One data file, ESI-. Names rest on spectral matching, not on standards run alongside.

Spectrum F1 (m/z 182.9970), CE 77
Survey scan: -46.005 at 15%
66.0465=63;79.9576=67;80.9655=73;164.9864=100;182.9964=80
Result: Ion formula C4H7O6S-; adduct and structure open. (p = 0.92). Observed at 12.5 min.
Annotated peaks: 80.9655 HO3S-; 164.9864 C4H5O5S-; 182.9964 C4H7O6S- (precursor)

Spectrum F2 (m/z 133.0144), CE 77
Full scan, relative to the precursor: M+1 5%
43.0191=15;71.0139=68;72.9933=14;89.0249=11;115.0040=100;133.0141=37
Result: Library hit: Malic acid; C4H6O5; [M-H]-; O=C(O)CC(O)C(=O)O. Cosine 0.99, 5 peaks. Observed at 12.7 min.
Annotated peaks: 43.0191 C2H3O-; 71.0139 C3H3O2-; 72.9933 C2HO3-; 89.0249 C3H5O3-; 115.0040 C4H3O4-; 133.0141 C4H5O5- (precursor)

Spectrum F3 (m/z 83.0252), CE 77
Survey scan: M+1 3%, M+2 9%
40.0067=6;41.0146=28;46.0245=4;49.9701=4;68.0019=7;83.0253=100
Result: Ion C3H3N2O-, likely [M-H]- of C3H4N2O; structure open. (p = 0.97). Observed at 12.9 min.
Chance of each structure for C3H4N2O [M-H]-: N-cyanoacetamide, CC(=O)NC#N, p=0.43; not listed, p=0.57
Annotated peaks: 68.0019 C2N2O-•; 83.0253 C3H3N2O- (precursor)

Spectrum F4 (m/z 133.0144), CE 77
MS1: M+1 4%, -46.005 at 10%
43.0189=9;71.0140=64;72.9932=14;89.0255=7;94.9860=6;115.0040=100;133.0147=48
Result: Neutral formula C4H6O5 ([M-H]-); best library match Malic acid, SMILES OC(=O)CC(O)C(=O)O. Class: Hydroxy acids and derivatives. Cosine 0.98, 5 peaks. Observed at 12.8 min.
Annotated peaks: 43.0189 C2H3O-; 71.0140 C3H3O2-; 72.9932 C2HO3-; 115.0040 C4H3O4-; 133.0147 C4H5O5- (precursor)

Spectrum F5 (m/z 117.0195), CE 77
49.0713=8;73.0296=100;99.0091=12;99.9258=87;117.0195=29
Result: Ion formula C4H5O4-; adduct and structure open. (p = 1.00). Observed at 13.0 min.
Annotated peaks: 73.0296 C3H5O2-; 99.0091 C4H3O3-; 117.0195 C4H5O4- (precursor)

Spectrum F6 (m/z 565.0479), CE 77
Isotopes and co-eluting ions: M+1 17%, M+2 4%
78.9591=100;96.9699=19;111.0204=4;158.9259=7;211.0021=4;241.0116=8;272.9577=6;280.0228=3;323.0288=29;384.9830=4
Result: [M-H]- of Uridine diphosphate glucose (C15H24N2O17P2); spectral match. O=c1ccn(C2OC(COP(=O)(O)OP(=O)(O)OC3OC(CO)C(O)C(O)C3O)C(O)C2O)c(=O)[nH]1 Stereochemistry is not determined. Compound class: Pyrimidine nucleotides. Observed at 12.6 min.
Annotated peaks: 78.9591 O3P-; 96.9699 H2O4P-; 111.0204 C4H3N2O2-; 211.0021 C5H8O7P-; 241.0116 C6H10O8P-; 280.0228 C8H11NO8P-; 323.0288 C9H12N2O9P-; 384.9830 C10H10O14P-

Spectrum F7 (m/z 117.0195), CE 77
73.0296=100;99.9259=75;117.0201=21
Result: Ion formula C4H5O4-; adduct and structure open. (p = 1.00). Observed at 12.7 min.
Annotated peaks: 73.0296 C3H5O2-; 117.0201 C4H5O4- (precursor)

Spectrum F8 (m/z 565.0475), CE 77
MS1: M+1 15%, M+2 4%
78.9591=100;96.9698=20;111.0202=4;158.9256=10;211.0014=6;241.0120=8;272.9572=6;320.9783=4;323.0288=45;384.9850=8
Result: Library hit: Uridine diphosphate glucose; C15H24N2O17P2; [M-H]-; O=P(O)(OCC1OC(n2ccc(=O)[nH]c2=O)C(O)C1O)OP(=O)(O)OC1OC(CO)C(O)C(O)C1O. A positional isomer or stereoisomer could give the same spectrum. Compound class: Nucleosides, nucleotides, and analogues / Pyrimidine nucleotides. Observed at 12.7 min.
Annotated peaks: 78.9591 O3P-; 96.9698 H2O4P-; 111.0202 C4H3N2O2-; 211.0014 C5H8O7P-; 241.0120 C6H10O8P-; 272.9572 C5H7O9P2-; 320.9783 C6H11O11P2-; 323.0288 C9H12N2O9P-; 384.9850 C9H11N2O11P2-

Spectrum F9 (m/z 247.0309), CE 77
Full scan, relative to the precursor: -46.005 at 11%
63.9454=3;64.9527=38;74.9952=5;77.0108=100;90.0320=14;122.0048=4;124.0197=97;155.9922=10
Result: Unknown. Observed at 12.9 min.

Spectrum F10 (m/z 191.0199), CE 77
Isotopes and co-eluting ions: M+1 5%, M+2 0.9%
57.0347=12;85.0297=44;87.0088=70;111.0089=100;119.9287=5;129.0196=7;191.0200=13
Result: Neutral formula C6H8O7 ([M-H]-); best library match Citric acid, SMILES O=C(O)CC(O)(CC(=O)O)C(=O)O. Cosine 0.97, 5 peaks. Observed at 12.6 min.
Annotated peaks: 57.0347 C3H5O-; 85.0297 C4H5O2-; 87.0088 C3H3O3-; 111.0089 C5H3O3-; 129.0196 C5H5O4-; 191.0200 C6H7O7- (precursor)

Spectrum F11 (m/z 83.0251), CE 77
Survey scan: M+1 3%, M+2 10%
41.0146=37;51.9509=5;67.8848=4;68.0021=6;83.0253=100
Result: Ion C3H3N2O-, likely [M-H]- of C3H4N2O; structure open. (p = 0.98). Observed at 12.8 min.
Chance of each structure for C3H4N2O [M-H]-: N-cyanoacetamide, CC(=O)NC#N, p=0.11; not listed, p=0.89
Annotated peaks: 68.0021 C2N2O-•; 83.0253 C3H3N2O- (precursor)

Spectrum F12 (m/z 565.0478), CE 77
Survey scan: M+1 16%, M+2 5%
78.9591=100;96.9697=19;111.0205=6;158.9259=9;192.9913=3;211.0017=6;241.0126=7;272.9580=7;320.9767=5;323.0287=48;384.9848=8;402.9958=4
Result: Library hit: Uridine diphosphate glucose; C15H24N2O17P2; [M-H]-; O=c1ccn(C2OC(COP(=O)(O)OP(=O)(O)OC3OC(CO)C(O)C(O)C3O)C(O)C2O)c(=O)[nH]1. Regioisomers cannot be ruled out by MS2. Belongs to Pyrimidine nucleotides. Observed at 12.8 min.
Annotated peaks: 78.9591 O3P-; 96.9697 H2O4P-; 111.0205 C4H3N2O2-; 192.9913 C5H6O6P-; 211.0017 C5H8O7P-; 241.0126 C6H10O8P-; 320.9767 C8H6N2O10P-; 323.0287 C9H12N2O9P-; 384.9848 C9H11N2O11P2-; 402.9958 C9H13N2O12P2-

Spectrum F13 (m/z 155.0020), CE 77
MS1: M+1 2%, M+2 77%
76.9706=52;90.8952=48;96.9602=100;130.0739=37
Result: Ion formula C3H7O5S-; adduct and structure open. (p = 0.95). Observed at 12.9 min.
Chance of each structure for C3H8O5S [M-H]-: 2-hydroxypropan-2-yl hydrogen sulfate, CC(C)(O)OS(=O)(=O)O, p=0.08; LLQ, O=S(=O)(O)CC(O)CO, p=0.03; 1-methoxyethyl hydrogen sulfate, COC(C)OS(=O)(=O)O, p=0.03; not listed, p=0.86
Annotated peaks: 76.9706 CHO2S-; 96.9602 HO4S-

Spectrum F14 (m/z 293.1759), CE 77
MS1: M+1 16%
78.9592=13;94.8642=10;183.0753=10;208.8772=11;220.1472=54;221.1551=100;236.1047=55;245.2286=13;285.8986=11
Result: Ion C17H25O4-, likely [M-H]- of C17H26O4; structure open. (p = 0.93). Observed at 12.7 min.
Chance of each structure for C17H26O4 [M-H]-: CC(C)(C)C1=CC(O)(CCC(=O)O)C=C(C(C)(C)C)C1=O, p=0.28; ethyl 2,5-ditert-butyl-3,4-dihydroxybenzoate, CCOC(=O)c1cc(C(C)(C)C)c(O)c(O)c1C(C)(C)C, p=0.04; CCOC(=O)C1=CC(O)(C(C)(C)C)C(=O)C(C(C)(C)C)=C1, p=0.03; not listed, p=0.65
Annotated peaks: 220.1472 C14H20O2-•; 221.1551 C14H21O2-; 236.1047 C13H16O4-•

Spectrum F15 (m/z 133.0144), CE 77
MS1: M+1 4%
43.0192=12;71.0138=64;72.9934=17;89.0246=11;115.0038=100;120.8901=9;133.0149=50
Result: Neutral formula C4H6O5 ([M-H]-); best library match Malic acid, SMILES OC(=O)C(O)CC(=O)O. Stereochemistry is not determined. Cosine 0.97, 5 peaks. Observed at 12.9 min.
Annotated peaks: 43.0192 C2H3O-; 71.0138 C3H3O2-; 72.9934 C2HO3-; 89.0246 C3H5O3-; 115.0038 C4H3O4-; 133.0149 C4H5O5- (precursor)

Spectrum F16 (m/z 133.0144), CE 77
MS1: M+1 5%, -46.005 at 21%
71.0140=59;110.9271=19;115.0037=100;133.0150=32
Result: Ion formula C4H5O5-; adduct and structure open. (p = 1.00). Observed at 12.6 min.
Annotated peaks: 71.0140 C3H3O2-; 115.0037 C4H3O4-; 133.0150 C4H5O5- (precursor)

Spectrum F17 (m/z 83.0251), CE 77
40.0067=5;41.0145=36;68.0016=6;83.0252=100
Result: Ion C3H3N2O-, likely [M-H]- of C3H4N2O; structure open. (p = 0.99). Observed at 12.7 min.
Chance of each structure for C3H4N2O [M-H]-: N-cyanoacetamide, CC(=O)NC#N, p=0.43; not listed, p=0.57
Annotated peaks: 68.0016 C2N2O-•; 83.0252 C3H3N2O- (precursor)

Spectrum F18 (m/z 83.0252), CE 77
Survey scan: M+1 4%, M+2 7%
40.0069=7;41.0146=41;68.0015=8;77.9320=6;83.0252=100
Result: Ion C3H3N2O-, likely [M-H]- of C3H4N2O; structure open. (p = 0.99). Observed at 12.5 min.
Chance of each structure for C3H4N2O [M-H]-: N-cyanoacetamide, CC(=O)NC#N, p=0.43; not listed, p=0.57
Annotated peaks: 68.0015 C2N2O-•; 83.0252 C3H3N2O- (precursor)

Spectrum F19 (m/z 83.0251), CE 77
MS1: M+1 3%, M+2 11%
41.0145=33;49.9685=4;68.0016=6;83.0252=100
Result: Ion C3H3N2O-, likely [M-H]- of C3H4N2O; structure open. (p = 0.97). Observed at 12.8 min.
Chance of each structure for C3H4N2O [M-H]-: N-cyanoacetamide, CC(=O)NC#N, p=0.43; not listed, p=0.57
Annotated peaks: 68.0016 C2N2O-•; 83.0252 C3H3N2O- (precursor)

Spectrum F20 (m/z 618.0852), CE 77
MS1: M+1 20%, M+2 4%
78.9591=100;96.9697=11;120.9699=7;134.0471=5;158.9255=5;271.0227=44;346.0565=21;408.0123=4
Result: Ion formula C17H26N5O16P2-; adduct and structure open. Class: Purine nucleotides. (p = 1.00). Observed at 12.8 min.
Annotated peaks: 78.9591 O3P-; 96.9697 H2O4P-; 120.9699 C2H2O4P-; 134.0471 C5H4N5-; 271.0227 C7H12O9P-

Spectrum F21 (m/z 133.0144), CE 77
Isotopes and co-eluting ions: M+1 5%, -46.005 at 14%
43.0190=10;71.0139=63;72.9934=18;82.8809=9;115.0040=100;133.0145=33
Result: Ion formula C4H5O5-; adduct and structure open. (p = 1.00). Observed at 12.6 min.
Annotated peaks: 43.0190 C2H3O-; 71.0139 C3H3O2-; 72.9934 C2HO3-; 115.0040 C4H3O4-; 133.0145 C4H5O5- (precursor)

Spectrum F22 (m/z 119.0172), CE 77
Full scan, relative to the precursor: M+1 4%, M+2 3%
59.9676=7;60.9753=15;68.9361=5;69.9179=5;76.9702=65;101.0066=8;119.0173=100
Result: Tentative composition C4H7O2S-. Class: Sulfonyls. (p = 0.51). Observed at 12.9 min.
Annotated peaks: 60.9753 CHOS-; 76.9702 CHO2S-; 101.0066 C4H5OS-; 119.0173 C4H7O2S- (precursor)

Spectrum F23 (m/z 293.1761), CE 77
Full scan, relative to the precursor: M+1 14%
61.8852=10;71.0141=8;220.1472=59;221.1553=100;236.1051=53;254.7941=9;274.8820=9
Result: Formula only (level 4): ion C17H25O4-; adduct uncertain. Observed at 12.9 min.
Annotated peaks: 71.0141 C3H3O2-; 220.1472 C14H20O2-•; 221.1553 C14H21O2-; 236.1051 C13H16O4-•

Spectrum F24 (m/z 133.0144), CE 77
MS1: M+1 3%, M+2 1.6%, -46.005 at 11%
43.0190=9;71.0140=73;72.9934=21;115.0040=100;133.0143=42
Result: Ion formula C4H5O5-; adduct and structure open. (p = 1.00). Observed at 12.9 min.
Annotated peaks: 43.0190 C2H3O-; 71.0140 C3H3O2-; 72.9934 C2HO3-; 115.0040 C4H3O4-; 133.0143 C4H5O5- (precursor)

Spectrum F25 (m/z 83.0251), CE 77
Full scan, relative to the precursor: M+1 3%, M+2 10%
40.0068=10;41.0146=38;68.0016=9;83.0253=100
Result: Ion C3H3N2O-, likely [M-H]- of C3H4N2O; structure open. (p = 0.99). Observed at 12.6 min.
Chance of each structure for C3H4N2O [M-H]-: N-cyanoacetamide, CC(=O)NC#N, p=0.43; not listed, p=0.57
Annotated peaks: 68.0016 C2N2O-•; 83.0253 C3H3N2O- (precursor)

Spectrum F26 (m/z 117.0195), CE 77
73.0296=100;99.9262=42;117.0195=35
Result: Ion formula C4H5O4-; adduct and structure open. (p = 1.00). Observed at 12.9 min.
Annotated peaks: 73.0296 C3H5O2-; 117.0195 C4H5O4- (precursor)

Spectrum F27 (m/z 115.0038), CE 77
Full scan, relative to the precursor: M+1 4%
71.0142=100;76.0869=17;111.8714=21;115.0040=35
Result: Ion formula C4H3O4-; adduct and structure open. May be an in-source fragment. (p = 1.00). Observed at 12.9 min.
Annotated peaks: 71.0142 C3H3O2-; 115.0040 C4H3O4- (precursor)

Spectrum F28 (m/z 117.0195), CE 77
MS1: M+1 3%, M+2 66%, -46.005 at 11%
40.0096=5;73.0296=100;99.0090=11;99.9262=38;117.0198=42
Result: Ion formula C4H5O4-; adduct and structure open. (p = 1.00). Observed at 12.8 min.
Annotated peaks: 73.0296 C3H5O2-; 99.0090 C4H3O3-; 117.0198 C4H5O4- (precursor)

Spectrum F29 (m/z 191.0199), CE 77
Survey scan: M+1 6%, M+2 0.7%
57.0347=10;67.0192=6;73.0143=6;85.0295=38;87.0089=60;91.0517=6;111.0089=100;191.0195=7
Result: [M-H]-, C6H8O7, O=C(O)CC(O)(CC(=O)O)C(=O)O, Citric acid [level 2]. Class: Organic acids and derivatives > Carboxylic acids and derivatives. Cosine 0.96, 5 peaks. Observed at 12.6 min.
Annotated peaks: 57.0347 C3H5O-; 67.0192 C4H3O-; 85.0295 C4H5O2-; 87.0089 C3H3O3-; 111.0089 C5H3O3-; 191.0195 C6H7O7- (precursor)

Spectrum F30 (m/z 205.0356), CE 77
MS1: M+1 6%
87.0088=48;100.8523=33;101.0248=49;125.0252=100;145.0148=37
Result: Ion formula C7H9O7-; adduct and structure open. (p = 1.00). Observed at 12.6 min.
Annotated peaks: 87.0088 C3H3O3-; 101.0248 C4H5O3-; 125.0252 C6H5O3-; 145.0148 C5H5O5-

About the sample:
Organism: Escherichia coli
Instrument: Thermo Orbitrap Exploris 240
Strain: clinical isolate
Treatment: untreated growth control
Time: 2 h
Material: bacterial cell pellet
This injection: timepoint: 2h
Title: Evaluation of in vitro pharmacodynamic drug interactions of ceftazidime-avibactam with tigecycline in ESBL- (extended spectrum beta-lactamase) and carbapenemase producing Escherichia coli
